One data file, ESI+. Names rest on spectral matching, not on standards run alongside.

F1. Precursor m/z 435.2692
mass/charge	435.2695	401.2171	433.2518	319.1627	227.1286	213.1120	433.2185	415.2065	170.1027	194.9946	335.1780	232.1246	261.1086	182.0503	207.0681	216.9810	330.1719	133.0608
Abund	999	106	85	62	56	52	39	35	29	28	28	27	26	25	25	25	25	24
Not annotated. Retention time: 4.1 min.

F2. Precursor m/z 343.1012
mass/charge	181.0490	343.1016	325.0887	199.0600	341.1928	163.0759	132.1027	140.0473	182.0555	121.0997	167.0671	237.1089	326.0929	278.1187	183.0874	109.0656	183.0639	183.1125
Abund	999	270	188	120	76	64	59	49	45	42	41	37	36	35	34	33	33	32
The ion is C15H19O9+. Confidence 0.99. Retention time: 2.8 min.
Peaks: m/z 121.0997 C9H13+ | m/z 163.0759 C10H11O2+ | m/z 181.0490 C9H9O4+ | m/z 199.0600 C9H11O5+ | m/z 325.0887 C15H17O8+ | m/z 343.1016 C15H19O9+ precursor

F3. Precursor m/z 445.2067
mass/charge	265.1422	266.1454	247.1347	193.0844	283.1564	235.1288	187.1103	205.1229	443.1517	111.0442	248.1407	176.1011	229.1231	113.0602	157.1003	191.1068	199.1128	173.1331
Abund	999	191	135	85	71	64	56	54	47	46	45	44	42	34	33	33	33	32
Level 3: C21H32O10 | [M+H]+ | CC(C=CC1(O)C2(C)COC1(C)CC(OC1OC(CO)C(O)C(O)C1O)C2)=CC(=O)O or isomer. Retention time: 2.5 min.
Peaks: m/z 111.0442 C6H7O2+ | m/z 187.1103 C13H15O+ | m/z 193.0844 C11H13O3+ | m/z 199.1128 C14H15O+ | m/z 229.1231 C15H17O2+ | m/z 265.1422 C15H21O4+

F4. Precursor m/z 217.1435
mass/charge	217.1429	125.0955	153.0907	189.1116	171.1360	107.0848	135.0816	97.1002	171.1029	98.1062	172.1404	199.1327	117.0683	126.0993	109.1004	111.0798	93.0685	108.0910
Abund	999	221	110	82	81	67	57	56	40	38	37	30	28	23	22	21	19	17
The ion is C11H21O4+. Confidence 1.00. Retention time: 4.3 min.
Peaks: m/z 93.0685 C7H9+ | m/z 97.1002 C7H13+ | m/z 107.0848 C8H11+ | m/z 109.1004 C8H13+ | m/z 111.0798 C7H11O+ | m/z 117.0683 C9H9+ | m/z 125.0955 C8H13O+ | m/z 153.0907 C9H13O2+ | m/z 189.1116 C9H17O4+ | m/z 199.1327 C11H19O3+ | m/z 217.1429 C11H21O4+ precursor

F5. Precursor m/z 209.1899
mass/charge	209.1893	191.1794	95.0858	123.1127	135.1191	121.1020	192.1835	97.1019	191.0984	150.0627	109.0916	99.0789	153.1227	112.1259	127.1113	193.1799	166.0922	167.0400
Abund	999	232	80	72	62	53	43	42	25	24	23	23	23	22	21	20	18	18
The ion is C14H25O+. Confidence 1.00. Retention time: 6.6 min.
Peaks: m/z 95.0858 C7H11+ | m/z 97.1019 C7H13+ | m/z 99.0789 C6H11O+ | m/z 121.1020 C9H13+ | m/z 127.1113 C8H15O+ | m/z 191.1794 C14H23+ | m/z 209.1893 C14H25O+ precursor

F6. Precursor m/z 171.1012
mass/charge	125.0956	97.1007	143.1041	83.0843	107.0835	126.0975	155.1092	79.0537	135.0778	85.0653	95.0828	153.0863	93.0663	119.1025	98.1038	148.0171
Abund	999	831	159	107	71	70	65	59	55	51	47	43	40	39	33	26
The ion is C9H15O3+. Confidence 0.98. Retention time: 3.1 min.
Peaks: m/z 79.0537 C6H7+ | m/z 83.0843 C6H11+ | m/z 85.0653 C5H9O+ | m/z 97.1007 C7H13+ | m/z 125.0956 C8H13O+

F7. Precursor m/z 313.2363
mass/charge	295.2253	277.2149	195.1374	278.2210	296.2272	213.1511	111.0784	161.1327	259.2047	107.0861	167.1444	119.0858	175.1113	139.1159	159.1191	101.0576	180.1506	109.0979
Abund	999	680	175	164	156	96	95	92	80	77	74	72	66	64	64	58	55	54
The ion is C18H33O4+. Confidence 1.00. Retention time: 4.2 min.
Peaks: m/z 107.0861 C8H11+ | m/z 119.0858 C9H11+ | m/z 161.1327 C12H17+ | m/z 195.1374 C12H19O2+ | m/z 259.2047 C18H27O+ | m/z 277.2149 C18H29O2+ | m/z 295.2253 C18H31O3+

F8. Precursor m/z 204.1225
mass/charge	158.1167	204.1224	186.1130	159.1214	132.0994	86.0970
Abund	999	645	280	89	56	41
The ion is C9H18NO4+. Likely class: Carboxylic acids and derivatives. Confidence 0.92. Retention time: 2.6 min.
Peaks: m/z 86.0970 C5H12N+ | m/z 158.1167 C8H16NO2+ | m/z 186.1130 C9H16NO3+ | m/z 204.1224 C9H18NO4+ precursor

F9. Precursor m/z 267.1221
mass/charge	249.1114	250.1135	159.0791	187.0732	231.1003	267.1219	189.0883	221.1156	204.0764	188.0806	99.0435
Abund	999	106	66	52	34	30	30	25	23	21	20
Ion C14H19O5+, likely [M+H]+ of C14H18O5; structure open. Confidence 0.97. Retention time: 2.9 min.
Peaks: m/z 159.0791 C11H11O+ | m/z 249.1114 C14H17O4+ | m/z 267.1219 C14H19O5+ precursor

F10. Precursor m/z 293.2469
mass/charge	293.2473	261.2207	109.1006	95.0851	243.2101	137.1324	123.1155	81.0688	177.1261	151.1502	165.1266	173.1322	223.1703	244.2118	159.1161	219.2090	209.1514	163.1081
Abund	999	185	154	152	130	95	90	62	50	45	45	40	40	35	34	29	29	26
Ion C19H33O2+, likely [M+H]+ of C19H32O2; structure open. Confidence 0.85. Retention time: 6.8 min.
Peaks: m/z 81.0688 C6H9+ | m/z 95.0851 C7H11+ | m/z 109.1006 C8H13+ | m/z 123.1155 C9H15+ | m/z 137.1324 C10H17+ | m/z 159.1161 C12H15+ | m/z 165.1266 C11H17O+ | m/z 177.1261 C12H17O+ | m/z 209.1514 C13H21O2+ | m/z 219.2090 C16H27+ | m/z 223.1703 C14H23O2+ | m/z 243.2101 C18H27+ | m/z 261.2207 C18H29O+ | m/z 293.2473 C19H33O2+ precursor

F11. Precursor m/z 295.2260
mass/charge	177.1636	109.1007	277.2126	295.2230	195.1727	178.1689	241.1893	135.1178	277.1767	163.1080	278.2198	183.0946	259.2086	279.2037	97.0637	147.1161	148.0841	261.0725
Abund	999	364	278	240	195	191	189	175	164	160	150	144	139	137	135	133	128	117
The ion is C18H31O3+. Confidence 0.98. Retention time: 4.7 min.
Peaks: m/z 97.0637 C6H9O+ | m/z 109.1007 C8H13+ | m/z 135.1178 C10H15+ | m/z 147.1161 C11H15+ | m/z 177.1636 C13H21+ | m/z 195.1727 C13H23O+ | m/z 295.2230 C18H31O3+ precursor

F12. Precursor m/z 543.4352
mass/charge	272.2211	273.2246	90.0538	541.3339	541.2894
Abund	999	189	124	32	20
The ion is C30H59N2O6+. Confidence 0.99. Retention time: 5.8 min.
Peaks: m/z 90.0538 C3H8NO2+ | m/z 272.2211 C15H30NO3+

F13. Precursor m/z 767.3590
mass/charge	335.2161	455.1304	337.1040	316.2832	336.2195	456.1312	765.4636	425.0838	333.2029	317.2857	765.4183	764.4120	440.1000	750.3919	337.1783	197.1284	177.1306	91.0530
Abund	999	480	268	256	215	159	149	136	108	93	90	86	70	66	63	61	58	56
Unknown. Retention time: 4.9 min.

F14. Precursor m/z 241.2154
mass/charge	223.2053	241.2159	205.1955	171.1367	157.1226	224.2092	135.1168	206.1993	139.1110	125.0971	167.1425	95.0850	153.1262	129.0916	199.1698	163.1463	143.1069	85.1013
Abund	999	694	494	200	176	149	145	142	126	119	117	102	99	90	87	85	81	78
Ion C15H29O2+, likely [M+H]+ of C15H28O2; structure open. Confidence 0.94. Retention time: 6.9 min.
Peaks: m/z 85.1013 C6H13+ | m/z 95.0850 C7H11+ | m/z 125.0971 C8H13O+ | m/z 129.0916 C7H13O2+ | m/z 139.1110 C9H15O+ | m/z 143.1069 C8H15O2+ | m/z 153.1262 C10H17O+ | m/z 157.1226 C9H17O2+ | m/z 167.1425 C11H19O+ | m/z 171.1367 C10H19O2+ | m/z 199.1698 C12H23O2+ | m/z 205.1955 C15H25+ | m/z 223.2053 C15H27O+ | m/z 241.2159 C15H29O2+ precursor

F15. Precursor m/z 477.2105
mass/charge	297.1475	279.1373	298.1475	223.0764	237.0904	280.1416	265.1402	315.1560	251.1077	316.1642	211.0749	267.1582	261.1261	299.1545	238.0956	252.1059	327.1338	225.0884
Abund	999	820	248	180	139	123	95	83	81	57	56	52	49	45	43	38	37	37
Ion C25H33O9+, likely [M+H]+ of C25H32O9; structure open. Confidence 0.95. Retention time: 3.3 min.
Peaks: m/z 211.0749 C14H11O2+ | m/z 223.0764 C15H11O2+ | m/z 237.0904 C16H13O2+ | m/z 251.1077 C17H15O2+ | m/z 261.1261 C19H17O+ | m/z 267.1582 C15H23O4+ | m/z 279.1373 C19H19O2+ | m/z 297.1475 C19H21O3+ | m/z 315.1560 C19H23O4+

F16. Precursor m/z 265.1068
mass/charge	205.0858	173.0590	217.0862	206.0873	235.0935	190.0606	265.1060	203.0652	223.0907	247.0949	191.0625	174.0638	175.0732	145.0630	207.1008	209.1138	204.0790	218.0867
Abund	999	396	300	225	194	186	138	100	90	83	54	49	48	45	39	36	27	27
The ion is C14H17O5+. Confidence 1.00. Retention time: 3.1 min.
Peaks: m/z 173.0590 C11H9O2+ | m/z 205.0858 C12H13O3+ | m/z 217.0862 C13H13O3+ | m/z 247.0949 C14H15O4+ | m/z 265.1060 C14H17O5+ precursor

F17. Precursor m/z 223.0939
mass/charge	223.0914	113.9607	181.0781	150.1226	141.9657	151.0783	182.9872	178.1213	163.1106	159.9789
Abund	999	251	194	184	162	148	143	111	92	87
Unassigned. Retention time: 1.9 min.

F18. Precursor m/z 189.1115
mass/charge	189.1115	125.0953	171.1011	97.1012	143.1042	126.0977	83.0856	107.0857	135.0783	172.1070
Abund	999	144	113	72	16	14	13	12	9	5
Level 2: Azelaic acid | C9H16O4 | [M+H]+ | O=C(O)CCCCCCCC(=O)O In shorthand, FA 9:1;O2. Retention time: 3.1 min.
Peaks: m/z 83.0856 C6H11+ | m/z 97.1012 C7H13+ | m/z 107.0857 C8H11+ | m/z 125.0953 C8H13O+ | m/z 171.1011 C9H15O3+ | m/z 189.1115 C9H17O4+ precursor

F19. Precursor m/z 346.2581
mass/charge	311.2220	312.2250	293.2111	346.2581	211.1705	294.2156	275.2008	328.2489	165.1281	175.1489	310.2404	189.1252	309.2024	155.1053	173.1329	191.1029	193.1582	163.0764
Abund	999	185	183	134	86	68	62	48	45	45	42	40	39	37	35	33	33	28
Ion C18H36NO5+, likely [M+NH4]+ of C18H32O5; structure open. Confidence 0.94. Retention time: 3.8 min.
Peaks: m/z 165.1281 C11H17O+ | m/z 175.1489 C13H19+ | m/z 275.2008 C18H27O2+ | m/z 293.2111 C18H29O3+ | m/z 311.2220 C18H31O4+ | m/z 328.2489 C18H34NO4+ | m/z 346.2581 C18H36NO5+ precursor

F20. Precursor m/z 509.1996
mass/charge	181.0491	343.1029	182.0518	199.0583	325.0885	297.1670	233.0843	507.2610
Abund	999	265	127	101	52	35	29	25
Ion C25H33O11+, likely [M+H]+ of C25H32O11; structure open. Confidence 0.95. Retention time: 3.3 min.
Peaks: m/z 181.0491 C9H9O4+ | m/z 199.0583 C9H11O5+ | m/z 325.0885 C15H17O8+ | m/z 343.1029 C15H19O9+

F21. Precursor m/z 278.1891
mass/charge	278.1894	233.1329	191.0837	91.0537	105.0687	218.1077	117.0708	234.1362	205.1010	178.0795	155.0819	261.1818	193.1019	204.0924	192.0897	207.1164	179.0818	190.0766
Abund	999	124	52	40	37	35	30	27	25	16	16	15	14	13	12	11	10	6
The ion is C20H24N+. Likely class: Dibenzocycloheptenes. Confidence 1.00. Retention time: 4.1 min.
Peaks: m/z 91.0537 C7H7+ | m/z 105.0687 C8H9+ | m/z 117.0708 C9H9+ | m/z 191.0837 C15H11+ | m/z 193.1019 C15H13+ | m/z 205.1010 C16H13+ | m/z 207.1164 C16H15+ | m/z 233.1329 C18H17+ | m/z 278.1894 C20H24N+ precursor

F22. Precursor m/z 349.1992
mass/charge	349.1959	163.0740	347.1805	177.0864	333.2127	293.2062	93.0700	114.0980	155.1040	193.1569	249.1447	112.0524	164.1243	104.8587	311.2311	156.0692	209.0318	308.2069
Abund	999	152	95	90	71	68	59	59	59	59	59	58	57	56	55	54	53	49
Unassigned. Retention time: 4.1 min.

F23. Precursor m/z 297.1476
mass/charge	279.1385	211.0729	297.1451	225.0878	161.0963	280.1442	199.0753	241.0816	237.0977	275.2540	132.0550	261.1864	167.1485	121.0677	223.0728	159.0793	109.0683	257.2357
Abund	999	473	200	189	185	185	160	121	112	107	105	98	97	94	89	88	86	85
The ion is C19H21O3+. Confidence 0.98. Retention time: 3.4 min.
Peaks: m/z 159.0793 C11H11O+ | m/z 161.0963 C11H13O+ | m/z 199.0753 C13H11O2+ | m/z 279.1385 C19H19O2+ | m/z 297.1451 C19H21O3+ precursor
Chance of each structure for C19H20O3 [M+H]+: Cryptotanshinone, CC1COC2=C1C(=O)C(=O)c1c2ccc2c1CCCC2(C)C (26%) | CC1=COC2c3ccc4c(c3C(=O)C(=O)C12)CCCC4(C)C (5%) | something else (69%)

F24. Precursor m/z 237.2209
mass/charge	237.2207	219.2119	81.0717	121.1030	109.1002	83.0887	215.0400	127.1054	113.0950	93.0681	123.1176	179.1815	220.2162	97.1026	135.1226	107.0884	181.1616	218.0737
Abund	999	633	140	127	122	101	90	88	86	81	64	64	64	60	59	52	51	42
The ion is C16H29O+. May be an in-source fragment. Confidence 1.00. Retention time: 6.1 min.
Peaks: m/z 109.1002 C8H13+ | m/z 113.0950 C7H13O+ | m/z 123.1176 C9H15+ | m/z 219.2119 C16H27+ | m/z 237.2207 C16H29O+ precursor

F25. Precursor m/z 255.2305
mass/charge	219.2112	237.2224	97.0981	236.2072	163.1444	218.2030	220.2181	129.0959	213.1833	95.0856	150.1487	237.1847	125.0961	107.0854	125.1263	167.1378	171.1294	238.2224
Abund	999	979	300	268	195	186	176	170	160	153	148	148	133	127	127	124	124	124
The ion is C16H31O2+. Confidence 0.97. Retention time: 5.8 min.
Peaks: m/z 95.0856 C7H11+ | m/z 107.0854 C8H11+ | m/z 125.0961 C8H13O+ | m/z 213.1833 C13H25O2+ | m/z 219.2112 C16H27+ | m/z 237.2224 C16H29O+
Chance of each structure for C16H30O2 [M+H]+: 5-Dodecyldihydro-2(3H)-furanone, CCCCCCCCCCCCC1CCC(=O)O1 (12%) | 5-hexadecanolide, CCCCCCCCCCCC1CCCC(=O)O1 (7%) | something else (81%)

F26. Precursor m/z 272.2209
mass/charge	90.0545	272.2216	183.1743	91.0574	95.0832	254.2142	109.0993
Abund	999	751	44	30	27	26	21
The ion is C15H30NO3+. Likely class: Carboxylic acids and derivatives. Confidence 1.00. Retention time: 5.8 min.
Peaks: m/z 90.0545 C3H8NO2+ | m/z 183.1743 C12H23O+ | m/z 272.2216 C15H30NO3+ precursor

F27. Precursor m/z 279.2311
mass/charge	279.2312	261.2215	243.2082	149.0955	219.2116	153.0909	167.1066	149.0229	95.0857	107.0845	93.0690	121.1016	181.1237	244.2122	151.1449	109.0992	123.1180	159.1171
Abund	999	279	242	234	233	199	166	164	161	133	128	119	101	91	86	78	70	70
The ion is C18H31O2+. Confidence 1.00. Retention time: 6.3 min.
Peaks: m/z 93.0690 C7H9+ | m/z 95.0857 C7H11+ | m/z 107.0845 C8H11+ | m/z 121.1016 C9H13+ | m/z 149.0955 C10H13O+ | m/z 153.0909 C9H13O2+ | m/z 167.1066 C10H15O2+ | m/z 219.2116 C16H27+ | m/z 243.2082 C18H27+ | m/z 261.2215 C18H29O+ | m/z 279.2312 C18H31O2+ precursor

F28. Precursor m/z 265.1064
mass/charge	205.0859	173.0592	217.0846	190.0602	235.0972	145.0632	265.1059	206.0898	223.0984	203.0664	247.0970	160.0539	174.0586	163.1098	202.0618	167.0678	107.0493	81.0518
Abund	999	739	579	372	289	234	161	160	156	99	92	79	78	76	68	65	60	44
The ion is C14H17O5+. May be an in-source fragment. Confidence 1.00. Retention time: 3.6 min.
Peaks: m/z 107.0493 C7H7O+ | m/z 145.0632 C10H9O+ | m/z 173.0592 C11H9O2+ | m/z 205.0859 C12H13O3+ | m/z 217.0846 C13H13O3+ | m/z 235.0972 C13H15O4+ | m/z 247.0970 C14H15O4+ | m/z 265.1059 C14H17O5+ precursor

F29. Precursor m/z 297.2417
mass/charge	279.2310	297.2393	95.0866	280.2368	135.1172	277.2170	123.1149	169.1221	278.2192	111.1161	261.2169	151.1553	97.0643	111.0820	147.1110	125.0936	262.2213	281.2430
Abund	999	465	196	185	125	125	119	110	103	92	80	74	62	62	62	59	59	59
The ion is C18H33O3+. Confidence 1.00. Retention time: 6.4 min.
Peaks: m/z 95.0866 C7H11+ | m/z 97.0643 C6H9O+ | m/z 111.1161 C8H15+ | m/z 135.1172 C10H15+ | m/z 169.1221 C10H17O2+ | m/z 279.2310 C18H31O2+ | m/z 297.2393 C18H33O3+ precursor

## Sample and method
Sample origin: Homo sapiens
Acquired on: maXis
Preparation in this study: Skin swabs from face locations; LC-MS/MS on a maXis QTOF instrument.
Time: end of washout, week 4
Treatment: no cleanser (washout, water only)
Material: facial skin swab
Data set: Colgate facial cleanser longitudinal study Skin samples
